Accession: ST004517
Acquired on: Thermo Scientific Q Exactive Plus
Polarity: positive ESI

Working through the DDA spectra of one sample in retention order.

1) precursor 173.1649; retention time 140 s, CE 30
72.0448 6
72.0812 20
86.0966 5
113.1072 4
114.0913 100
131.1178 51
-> Likely formula C9H20N2O ([M+H]+, ion C9H21N2O+). Estimated probability 0.94.
Chance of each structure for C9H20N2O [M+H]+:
  N-(5-aminopentyl)butanamide, CCCC(=O)NCCCCCN (in silico): 10%
  N-(5-aminopentyl)-2-methylpropanamide, CC(C)C(=O)NCCCCCN: 9%
  something else: 81%
Peak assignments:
  m/z 131.1178 C6H15N2O+ (C3H6 lost)
  m/z 114.0913 C6H12NO+ (C3H9N lost)
  m/z 113.1072 C6H13N2+ (C3H8O lost)
  m/z 86.0966 C5H12N+ (C4H9NO lost)
  m/z 72.0812 C4H10N+
  m/z 72.0448 C3H6NO+

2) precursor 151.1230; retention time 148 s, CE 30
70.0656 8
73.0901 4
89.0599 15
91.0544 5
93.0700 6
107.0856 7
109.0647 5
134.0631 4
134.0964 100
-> Composition C9H15N2+; not identified further. Estimated probability 0.95.
Chance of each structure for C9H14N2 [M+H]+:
  4-(aminomethyl)-1-methylcyclohepta-2,4,6-trien-1-amine, CC1(N)C=CC=C(CN)C=C1: 11%
  1,4-dimethylcyclohexa-2,4-diene-1-carboximidamide, CC1=CCC(C)(C(=N)N)C=C1: 5%
  3-methyl-2-pyrrolidin-2-yl-1H-pyrrole, Cc1cc[nH]c1C1CCCN1: 4%
  something else: 80%
Peak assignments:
  m/z 134.0964 C9H12N+ (NH3 lost)
  m/z 107.0856 C8H11+ (CH4N2 lost)
  m/z 93.0700 C7H9+ (C2H6N2 lost)
  m/z 91.0544 C7H7+ (C2H8N2 lost)
  m/z 70.0656 C4H8N+ (C5H7N lost)

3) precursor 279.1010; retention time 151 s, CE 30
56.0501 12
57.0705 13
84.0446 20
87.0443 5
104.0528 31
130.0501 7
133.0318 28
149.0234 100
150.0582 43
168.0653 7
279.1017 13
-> Tentative: gamma-Glutamylmethionine (C10H18N2O5S, [M+H]+), CSCCC(NC(=O)CCC(N)C(=O)O)C(=O)O, or a close isomer.
Peak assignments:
  m/z 279.1017 precursor
  m/z 168.0653 C8H10NO3+
  m/z 150.0582 C5H12NO2S+
  m/z 149.0234 C8H5O3+
  m/z 133.0318 C5H9O2S+
  m/z 130.0501 C5H8NO3+
  m/z 104.0528 C4H10NS+
  m/z 84.0446 C4H6NO+
  m/z 56.0501 C3H6N+

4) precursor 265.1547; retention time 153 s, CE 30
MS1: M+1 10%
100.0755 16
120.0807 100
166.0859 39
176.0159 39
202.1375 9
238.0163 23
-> Likely formula C14H20N2O3 ([M+H]+, ion C14H21N2O3+). Estimated probability 0.97.
Chance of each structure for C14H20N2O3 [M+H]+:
  2-(4-aminopentanoylamino)-3-phenylpropanoic acid, CC(N)CCC(=O)NC(Cc1ccccc1)C(=O)O: 14%
  2-(5-aminopentanoylamino)-3-phenylpropanoic acid, NCCCCC(=O)NC(Cc1ccccc1)C(=O)O: 14%
  2-[(4-amino-2-methylbutanoyl)amino]-3-phenylpropanoic acid, CC(CCN)C(=O)NC(Cc1ccccc1)C(=O)O: 4%
  something else: 68%
Peak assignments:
  m/z 166.0859 C9H12NO2+ (C5H9NO lost)
  m/z 120.0807 C8H10N+
  m/z 100.0755 C5H10NO+

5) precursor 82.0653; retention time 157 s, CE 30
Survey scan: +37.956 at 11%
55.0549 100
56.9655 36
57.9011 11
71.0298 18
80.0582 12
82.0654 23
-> Composition C5H8N+; not identified further. Possibly formed in the source. Estimated probability 0.98.
Peak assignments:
  m/z 55.0549 C4H7+ (HCN lost)

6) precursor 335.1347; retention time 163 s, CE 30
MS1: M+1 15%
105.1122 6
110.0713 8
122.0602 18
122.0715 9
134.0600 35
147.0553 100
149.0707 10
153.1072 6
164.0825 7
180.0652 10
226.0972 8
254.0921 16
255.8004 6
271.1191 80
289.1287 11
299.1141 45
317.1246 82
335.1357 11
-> Likely formula C15H18N4O5 ([M+H]+, ion C15H19N4O5+). Likely class: Carboxylic acids and derivatives. Estimated probability 0.72.
Chance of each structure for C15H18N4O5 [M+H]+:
  O=Cc1ccc(CO)n1CCC(=O)NC(Cc1cnc[nH]1)C(=O)O (in silico): 12%
  Cc1ncc(CC(=O)NC(Cc2cnc[nH]2)C(=O)O)c(CO)c1O (in silico): 5%
  something else: 83%
Peak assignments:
  m/z 335.1357 precursor
  m/z 317.1246 C15H17N4O4+ (H2O lost)
  m/z 299.1141 C15H15N4O3+ (2 H2O lost)
  m/z 289.1287 C14H17N4O3+ (CH2O2 lost)
  m/z 271.1191 C14H15N4O2+ (CH2O2 + H2O lost)
  m/z 254.0921 C14H12N3O2+ (CH7NO3 lost)
  m/z 226.0972 C13H12N3O+
  m/z 180.0652 C9H10NO3+
  m/z 164.0825 C8H10N3O+
  m/z 149.0707 C8H9N2O+
  m/z 147.0553 C8H7N2O+
  m/z 134.0600 C8H8NO+
  m/z 122.0715 C6H8N3+
  m/z 122.0602 C7H8NO+
  m/z 110.0713 C5H8N3+

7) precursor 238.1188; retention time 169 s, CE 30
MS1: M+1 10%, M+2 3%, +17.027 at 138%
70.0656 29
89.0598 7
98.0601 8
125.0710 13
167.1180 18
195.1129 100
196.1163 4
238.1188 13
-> Composition C11H16N3O3+; not identified further. Estimated probability 0.91.
Peak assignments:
  m/z 238.1188 precursor
  m/z 195.1129 C10H15N2O2+ (HNCO lost)
  m/z 167.1180 C9H15N2O+ (C2HNO2 lost)
  m/z 125.0710 C6H9N2O+
  m/z 98.0601 C5H8NO+
  m/z 70.0656 C4H8N+

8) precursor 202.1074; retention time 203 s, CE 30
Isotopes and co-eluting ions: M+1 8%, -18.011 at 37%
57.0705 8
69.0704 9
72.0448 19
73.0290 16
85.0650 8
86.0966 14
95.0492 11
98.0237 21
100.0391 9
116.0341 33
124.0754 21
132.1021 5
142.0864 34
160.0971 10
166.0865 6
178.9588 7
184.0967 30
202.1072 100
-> Putatively pantothenic acid (C9H17NO5, [M+H-H2O]+): CC(C)(CO)C(O)C(=O)NCCC(=O)O.
Peak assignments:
  m/z 202.1072 precursor
  m/z 184.0967 C9H14NO3+ (H2O lost)
  m/z 166.0865 C9H12NO2+ (2 H2O lost)
  m/z 160.0971 C7H14NO3+ (C2H2O lost)
  m/z 142.0864 C7H12NO2+ (C2H4O2 lost)
  m/z 132.1021 C6H14NO2+ (C3H2O2 lost)
  m/z 124.0754 C7H10NO+ (C2H6O3 lost)
  m/z 116.0341 C4H6NO3+ (C5H10O lost)
  m/z 100.0391 C4H6NO2+
  m/z 98.0237 C4H4NO2+
  m/z 95.0492 C6H7O+
  m/z 86.0966 C5H12N+
  m/z 85.0650 C5H9O+
  m/z 73.0290 C3H5O2+
  m/z 72.0448 C3H6NO+
  m/z 69.0704 C5H9+
  m/z 57.0705 C4H9+

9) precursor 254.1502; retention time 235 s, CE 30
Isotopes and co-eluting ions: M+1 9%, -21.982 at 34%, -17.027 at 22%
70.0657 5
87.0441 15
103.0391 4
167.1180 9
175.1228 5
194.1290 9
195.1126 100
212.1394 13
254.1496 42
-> Composition C12H20N3O3+; not identified further. Estimated probability 0.99.
Peak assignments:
  m/z 254.1496 precursor
  m/z 212.1394 C10H18N3O2+ (C2H2O lost)
  m/z 195.1126 C10H15N2O2+ (C2H5NO lost)
  m/z 194.1290 C10H16N3O+ (C2H4O2 lost)
  m/z 175.1228 C11H15N2+ (CH5NO3 lost)
  m/z 167.1180 C9H15N2O+ (C3H5NO2 lost)
  m/z 103.0391 C4H7O3+
  m/z 87.0441 C4H7O2+
  m/z 70.0657 C4H8N+

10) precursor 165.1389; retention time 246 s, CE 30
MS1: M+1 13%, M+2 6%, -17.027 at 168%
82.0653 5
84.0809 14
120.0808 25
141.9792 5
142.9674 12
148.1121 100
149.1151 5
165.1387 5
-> Composition C10H17N2+; not identified further. Estimated probability 0.99.
Chance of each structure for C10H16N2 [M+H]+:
  2-(1-methylpyrrol-2-yl)piperidine, Cn1cccc1C1CCCCN1: 14%
  something else: 86%
Peak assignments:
  m/z 165.1387 precursor
  m/z 148.1121 C10H14N+ (NH3 lost)
  m/z 120.0808 C8H10N+ (C2H7N lost)
  m/z 84.0809 C5H10N+ (C5H7N lost)
  m/z 82.0653 C5H8N+ (C5H9N lost)

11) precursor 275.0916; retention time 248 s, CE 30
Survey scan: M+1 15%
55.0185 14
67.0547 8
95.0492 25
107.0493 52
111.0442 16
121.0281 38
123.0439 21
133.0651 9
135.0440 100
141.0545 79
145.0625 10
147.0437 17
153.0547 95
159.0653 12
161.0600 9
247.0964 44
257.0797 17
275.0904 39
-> Likely formula C15H14O5 ([M+H]+, ion C15H15O5+). Estimated probability 0.77.
Peak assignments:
  m/z 275.0904 precursor
  m/z 247.0964 C14H15O4+ (CO lost)
  m/z 161.0600 C10H9O2+
  m/z 159.0653 C7H11O4+
  m/z 153.0547 C8H9O3+
  m/z 147.0437 C9H7O2+
  m/z 141.0545 C7H9O3+
  m/z 135.0440 C8H7O2+
  m/z 133.0651 C9H9O+
  m/z 123.0439 C7H7O2+
  m/z 121.0281 C7H5O2+
  m/z 111.0442 C6H7O2+
  m/z 107.0493 C7H7O+
  m/z 95.0492 C6H7O+
  m/z 67.0547 C5H7+
  m/z 55.0185 C3H3O+

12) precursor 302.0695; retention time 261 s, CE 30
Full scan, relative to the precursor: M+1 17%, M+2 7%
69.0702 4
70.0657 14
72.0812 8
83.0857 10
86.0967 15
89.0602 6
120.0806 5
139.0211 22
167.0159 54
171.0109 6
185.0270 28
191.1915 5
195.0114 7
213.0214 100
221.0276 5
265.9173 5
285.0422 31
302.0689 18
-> Composition C12H16NO6S+; not identified further. Likely class: Carboxylic acids and derivatives. Estimated probability 0.98.
Peak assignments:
  m/z 302.0689 precursor
  m/z 285.0422 C12H13O6S+ (NH3 lost)
  m/z 221.0276 C11H9O3S+ (CH7NO3 lost)
  m/z 213.0214 C9H9O4S+ (C3H7NO2 lost)
  m/z 195.0114 C9H7O3S+
  m/z 185.0270 C8H9O3S+
  m/z 171.0109 C7H7O3S+
  m/z 167.0159 C8H7O2S+
  m/z 139.0211 C7H7OS+
  m/z 120.0806 C8H10N+
  m/z 89.0602 C4H9O2+
  m/z 86.0967 C5H12N+
  m/z 83.0857 C6H11+
  m/z 72.0812 C4H10N+
  m/z 70.0657 C4H8N+
  m/z 69.0702 C5H9+

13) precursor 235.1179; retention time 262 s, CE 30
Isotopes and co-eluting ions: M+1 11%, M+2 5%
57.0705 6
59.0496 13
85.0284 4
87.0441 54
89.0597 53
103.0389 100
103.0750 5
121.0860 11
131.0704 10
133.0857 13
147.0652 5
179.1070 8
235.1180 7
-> Composition C10H19O6+; not identified further. Estimated probability 0.99.
Peak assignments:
  m/z 235.1180 precursor
  m/z 147.0652 C6H11O4+ (C4H8O2 lost)
  m/z 131.0704 C6H11O3+
  m/z 121.0860 C5H13O3+
  m/z 103.0750 C5H11O2+
  m/z 103.0389 C4H7O3+
  m/z 89.0597 C4H9O2+
  m/z 87.0441 C4H7O2+
  m/z 85.0284 C4H5O2+
  m/z 59.0496 C3H7O+
  m/z 57.0705 C4H9+

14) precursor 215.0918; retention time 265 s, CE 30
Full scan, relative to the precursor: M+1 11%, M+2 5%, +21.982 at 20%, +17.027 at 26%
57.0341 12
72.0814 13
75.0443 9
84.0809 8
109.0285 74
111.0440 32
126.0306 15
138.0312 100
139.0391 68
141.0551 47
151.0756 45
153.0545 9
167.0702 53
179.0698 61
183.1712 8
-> Likely formula C10H14O5 ([M+H]+, ion C10H15O5+). Estimated probability 0.98.
Peak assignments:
  m/z 179.0698 C10H11O3+ (2 H2O lost)
  m/z 167.0702 C9H11O3+ (CH4O2 lost)
  m/z 153.0545 C8H9O3+ (C2H6O2 lost)
  m/z 151.0756 C9H11O2+ (CH2O2 + H2O lost)
  m/z 141.0551 C7H9O3+ (C3H6O2 lost)
  m/z 139.0391 C7H7O3+ (C3H8O2 lost)
  m/z 138.0312 C7H6O3+•
  m/z 126.0306 C6H6O3+•
  m/z 111.0440 C6H7O2+
  m/z 109.0285 C6H5O2+
  m/z 75.0443 C3H7O2+
  m/z 57.0341 C3H5O+

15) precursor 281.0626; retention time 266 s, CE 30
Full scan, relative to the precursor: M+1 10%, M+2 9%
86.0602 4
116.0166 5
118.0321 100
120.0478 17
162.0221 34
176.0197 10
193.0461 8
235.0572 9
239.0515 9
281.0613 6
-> Likely formula C9H16N2O4S2 ([M+H]+, ion C9H17N2O4S2+). Estimated probability 0.98.
Chance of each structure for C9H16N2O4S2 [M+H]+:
  2-acetamido-3-(2-acetamidoethyldisulfanyl)propanoic acid, CC(=O)NCCSSCC(NC(C)=O)C(=O)O (in silico): 15%
  something else: 85%
Peak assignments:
  m/z 281.0613 precursor
  m/z 239.0515 C7H15N2O3S2+ (C2H2O lost)
  m/z 235.0572 C8H15N2O2S2+ (CH2O2 lost)
  m/z 193.0461 C6H13N2OS2+ (C3H4O3 lost)
  m/z 176.0197 C6H10NOS2+
  m/z 162.0221 C5H8NO3S+
  m/z 120.0478 C4H10NOS+
  m/z 118.0321 C4H8NOS+
  m/z 116.0166 C4H6NOS+
  m/z 86.0602 C4H8NO+

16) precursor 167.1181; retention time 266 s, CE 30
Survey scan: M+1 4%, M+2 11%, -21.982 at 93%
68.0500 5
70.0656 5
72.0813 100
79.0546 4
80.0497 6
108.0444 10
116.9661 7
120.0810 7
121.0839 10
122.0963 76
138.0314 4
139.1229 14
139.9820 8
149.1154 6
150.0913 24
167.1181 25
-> Composition C9H15N2O+; not identified further. Estimated probability 0.98.
Chance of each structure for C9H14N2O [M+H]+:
  NCCCCn1cccc1C=O (in silico): 12%
  NCCCCc1ccc(C=O)[nH]1 (in silico): 4%
  something else: 84%
Peak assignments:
  m/z 167.1181 precursor
  m/z 150.0913 C9H12NO+ (NH3 lost)
  m/z 139.1229 C8H15N2+ (CO lost)
  m/z 122.0963 C8H12N+ (CH3NO lost)
  m/z 120.0810 C8H10N+ (CH5NO lost)
  m/z 108.0444 C6H6NO+ (C3H9N lost)
  m/z 80.0497 C5H6N+ (C4H9NO lost)
  m/z 79.0546 C6H7+ (C3H8N2O lost)
  m/z 72.0813 C4H10N+ (C5H5NO lost)
  m/z 70.0656 C4H8N+ (C5H7NO lost)
  m/z 68.0500 C4H6N+ (C5H9NO lost)

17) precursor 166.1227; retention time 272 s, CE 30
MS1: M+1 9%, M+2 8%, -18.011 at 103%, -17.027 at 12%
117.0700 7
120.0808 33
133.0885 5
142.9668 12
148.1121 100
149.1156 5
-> Composition C10H16NO+; not identified further. Estimated probability 1.00.
Peak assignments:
  m/z 148.1121 C10H14N+ (H2O lost)
  m/z 120.0808 C8H10N+ (C2H6O lost)
  m/z 117.0700 C9H9+ (CH7NO lost)

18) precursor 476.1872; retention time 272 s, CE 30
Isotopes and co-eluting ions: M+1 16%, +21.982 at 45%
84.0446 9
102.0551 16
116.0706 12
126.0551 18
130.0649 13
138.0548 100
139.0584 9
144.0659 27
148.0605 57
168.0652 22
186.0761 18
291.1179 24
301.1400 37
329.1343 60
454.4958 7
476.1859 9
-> Tentative: (anNAM)-Ae (C19H29N3O11, [M+H]+), CC(=O)NC1C2OCC(O2)C(O)C1OC(C)C(=O)NC(C)C(=O)NC(CCC(=O)O)C(=O)O, or a close isomer.
Peak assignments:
  m/z 476.1859 precursor
  m/z 329.1343 C14H21N2O7+
  m/z 301.1400 C13H21N2O6+
  m/z 186.0761 C8H12NO4+
  m/z 168.0652 C8H10NO3+
  m/z 148.0605 C5H10NO4+
  m/z 144.0659 C6H10NO3+
  m/z 138.0548 C7H8NO2+
  m/z 126.0551 C6H8NO2+
  m/z 116.0706 C5H10NO2+
  m/z 102.0551 C4H8NO2+

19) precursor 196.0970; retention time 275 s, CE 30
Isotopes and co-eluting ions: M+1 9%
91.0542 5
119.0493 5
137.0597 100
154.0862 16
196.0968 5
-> [M+H]+ of N-Acetyldopamine (C10H13NO3); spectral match. Oc1ccc(CCNC(C)=O)cc1O.
Peak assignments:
  m/z 196.0968 precursor
  m/z 154.0862 C8H12NO2+ (C2H2O lost)
  m/z 137.0597 C8H9O2+ (C2H5NO lost)
  m/z 119.0493 C8H7O+ (C2H7NO2 lost)
  m/z 91.0542 C7H7+ benzyl/tropylium

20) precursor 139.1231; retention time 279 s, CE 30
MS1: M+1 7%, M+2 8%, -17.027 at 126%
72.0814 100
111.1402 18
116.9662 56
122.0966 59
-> Composition C8H15N2+; not identified further. Possibly formed in the source. Estimated probability 1.00.
Peak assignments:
  m/z 122.0966 C8H12N+ (NH3 lost)
  m/z 72.0814 C4H10N+ (C4H5N lost)

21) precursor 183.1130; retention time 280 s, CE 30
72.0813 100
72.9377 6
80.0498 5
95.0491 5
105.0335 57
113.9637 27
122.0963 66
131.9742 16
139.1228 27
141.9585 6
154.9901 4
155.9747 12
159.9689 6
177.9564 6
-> Composition C9H15N2O2+; not identified further. Another ion of the same compound would help confirm this. Estimated probability 0.98.
Peak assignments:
  m/z 139.1228 C8H15N2+ (CO2 lost)
  m/z 122.0963 C8H12N+ (CH3NO2 lost)
  m/z 105.0335 C7H5O+ (C2H10N2O lost)
  m/z 95.0491 C6H7O+ (C3H8N2O lost)
  m/z 80.0498 C5H6N+
  m/z 72.0813 C4H10N+

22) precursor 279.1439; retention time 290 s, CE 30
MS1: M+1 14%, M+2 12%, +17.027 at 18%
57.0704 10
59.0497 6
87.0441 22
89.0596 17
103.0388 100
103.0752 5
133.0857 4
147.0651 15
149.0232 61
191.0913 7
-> Composition C12H23O7+; not identified further. Estimated probability 0.99.
Peak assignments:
  m/z 191.0913 C8H15O5+ (C4H8O2 lost)
  m/z 149.0232 C8H5O3+
  m/z 147.0651 C6H11O4+
  m/z 103.0752 C5H11O2+
  m/z 103.0388 C4H7O3+
  m/z 89.0596 C4H9O2+
  m/z 87.0441 C4H7O2+
  m/z 59.0497 C3H7O+
  m/z 57.0704 C4H9+

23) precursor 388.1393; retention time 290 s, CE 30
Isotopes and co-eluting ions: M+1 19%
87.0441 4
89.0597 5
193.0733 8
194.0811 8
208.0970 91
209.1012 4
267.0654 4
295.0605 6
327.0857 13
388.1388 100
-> Composition C20H22NO7+; not identified further. Estimated probability 0.99.
Peak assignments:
  m/z 388.1388 precursor
  m/z 327.0857 C18H15O6+ (C2H7NO lost)
  m/z 295.0605 C17H11O5+ (C3H11NO2 lost)
  m/z 267.0654 C16H11O4+
  m/z 208.0970 C11H14NO3+
  m/z 194.0811 C10H12NO3+
  m/z 89.0597 C4H9O2+
  m/z 87.0441 C4H7O2+

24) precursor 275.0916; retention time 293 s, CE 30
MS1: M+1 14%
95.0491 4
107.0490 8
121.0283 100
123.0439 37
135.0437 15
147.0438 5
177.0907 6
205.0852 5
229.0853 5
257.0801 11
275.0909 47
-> Composition C15H15O5+; not identified further. Estimated probability 1.00.
Peak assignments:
  m/z 275.0909 precursor
  m/z 257.0801 C15H13O4+ (H2O lost)
  m/z 229.0853 C14H13O3+ (CH2O2 lost)
  m/z 205.0852 C12H13O3+ (C3H2O2 lost)
  m/z 177.0907 C11H13O2+ (C4H2O3 lost)
  m/z 147.0438 C9H7O2+
  m/z 135.0437 C8H7O2+
  m/z 123.0439 C7H7O2+
  m/z 121.0283 C7H5O2+
  m/z 107.0490 C7H7O+
  m/z 95.0491 C6H7O+

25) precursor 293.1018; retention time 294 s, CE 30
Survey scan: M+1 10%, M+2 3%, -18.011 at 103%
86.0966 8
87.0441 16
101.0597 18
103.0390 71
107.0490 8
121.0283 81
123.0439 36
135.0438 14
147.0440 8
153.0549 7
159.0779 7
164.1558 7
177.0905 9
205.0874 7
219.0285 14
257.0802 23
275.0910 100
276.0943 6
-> Ion formula probably C15H17O6+. Estimated probability 0.75.
Peak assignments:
  m/z 275.0910 C15H15O5+ (H2O lost)
  m/z 257.0802 C15H13O4+ (2 H2O lost)
  m/z 219.0285 C11H7O5+ (C4H10O lost)
  m/z 177.0905 C11H13O2+
  m/z 153.0549 C8H9O3+
  m/z 147.0440 C9H7O2+
  m/z 135.0438 C8H7O2+
  m/z 123.0439 C7H7O2+
  m/z 121.0283 C7H5O2+
  m/z 107.0490 C7H7O+
  m/z 103.0390 C4H7O3+
  m/z 101.0597 C5H9O2+
  m/z 87.0441 C4H7O2+

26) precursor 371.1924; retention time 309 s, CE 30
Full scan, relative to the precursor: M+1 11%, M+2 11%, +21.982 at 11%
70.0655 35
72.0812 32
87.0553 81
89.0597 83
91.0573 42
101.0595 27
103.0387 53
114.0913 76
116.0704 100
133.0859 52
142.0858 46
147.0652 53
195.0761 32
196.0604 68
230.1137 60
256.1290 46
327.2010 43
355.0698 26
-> Likely formula C16H26N4O6 ([M+H]+, ion C16H27N4O6+). Estimated probability 0.95.
Chance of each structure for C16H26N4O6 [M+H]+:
  CC(=O)NC(C(=O)NC(CC(N)=O)C(=O)N1CCCC1C(=O)O)C(C)C (in silico): 12%
  something else: 88%
Peak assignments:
  m/z 256.1290 C11H18N3O4+
  m/z 230.1137 C9H16N3O4+
  m/z 196.0604 C9H10NO4+
  m/z 195.0761 C9H11N2O3+
  m/z 147.0652 C6H11O4+
  m/z 142.0858 C7H12NO2+
  m/z 116.0704 C5H10NO2+
  m/z 114.0913 C6H12NO+
  m/z 103.0387 C4H7O3+
  m/z 101.0595 C5H9O2+
  m/z 89.0597 C4H9O2+
  m/z 87.0553 C3H7N2O+
  m/z 72.0812 C4H10N+
  m/z 70.0655 C4H8N+

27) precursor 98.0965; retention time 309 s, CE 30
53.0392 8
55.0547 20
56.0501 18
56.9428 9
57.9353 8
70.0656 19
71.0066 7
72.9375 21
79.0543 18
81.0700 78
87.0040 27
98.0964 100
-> Composition C6H12N+; not identified further. Estimated probability 0.99.
Peak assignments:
  m/z 98.0964 precursor
  m/z 81.0700 C6H9+ (NH3 lost)
  m/z 70.0656 C4H8N+ (C2H4 lost)
  m/z 56.0501 C3H6N+ (C3H6 lost)
  m/z 55.0547 C4H7+ (C2H5N lost)
  m/z 53.0392 C4H5+ (C2H7N lost)

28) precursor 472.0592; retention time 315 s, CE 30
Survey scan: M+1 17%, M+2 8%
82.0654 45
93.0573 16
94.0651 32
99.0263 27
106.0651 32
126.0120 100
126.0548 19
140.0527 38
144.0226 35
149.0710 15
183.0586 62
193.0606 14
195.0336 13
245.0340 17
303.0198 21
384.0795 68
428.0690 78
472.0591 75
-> Likely formula C16H17N5O8S2 ([M+H]+, ion C16H18N5O8S2+). Estimated probability 0.92.
Chance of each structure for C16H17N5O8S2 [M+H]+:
  CC=C1CSC(C(NC(=O)C(=NOCC(=O)O)c2csc(N)n2)C(=O)O)N=C1C(=O)O: 11%
  CC1OC(=O)C2=C1CSC(C(NC(=O)C(=NOCC(=O)O)c1csc(N)n1)C(=O)O)N2: 3%
  something else: 86%
Peak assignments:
  m/z 472.0591 precursor
  m/z 428.0690 C15H18N5O6S2+ (CO2 lost)
  m/z 384.0795 C14H18N5O4S2+ (C2O4 lost)
  m/z 195.0336 C7H7N4OS+
  m/z 193.0606 C9H9N2O3+
  m/z 183.0586 C8H11N2OS+
  m/z 149.0710 C8H9N2O+
  m/z 144.0226 C4H6N3OS+
  m/z 140.0527 C7H10NS+
  m/z 126.0548 C6H8NO2+
  m/z 126.0120 C4H4N3S+
  m/z 106.0651 C7H8N+
  m/z 99.0263 C5H7S+
  m/z 94.0651 C6H8N+
  m/z 93.0573 C6H7N+•
  m/z 82.0654 C5H8N+

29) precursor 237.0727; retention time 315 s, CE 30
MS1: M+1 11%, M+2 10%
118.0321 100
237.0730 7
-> Likely formula C8H16N2O2S2 ([M+H]+, ion C8H17N2O2S2+). Estimated probability 0.93.
Chance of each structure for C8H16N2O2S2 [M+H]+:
  CN(C=O)CCSSCCN(C)C=O (in silico): 13%
  something else: 87%
Peak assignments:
  m/z 237.0730 precursor
  m/z 118.0321 C4H8NOS+
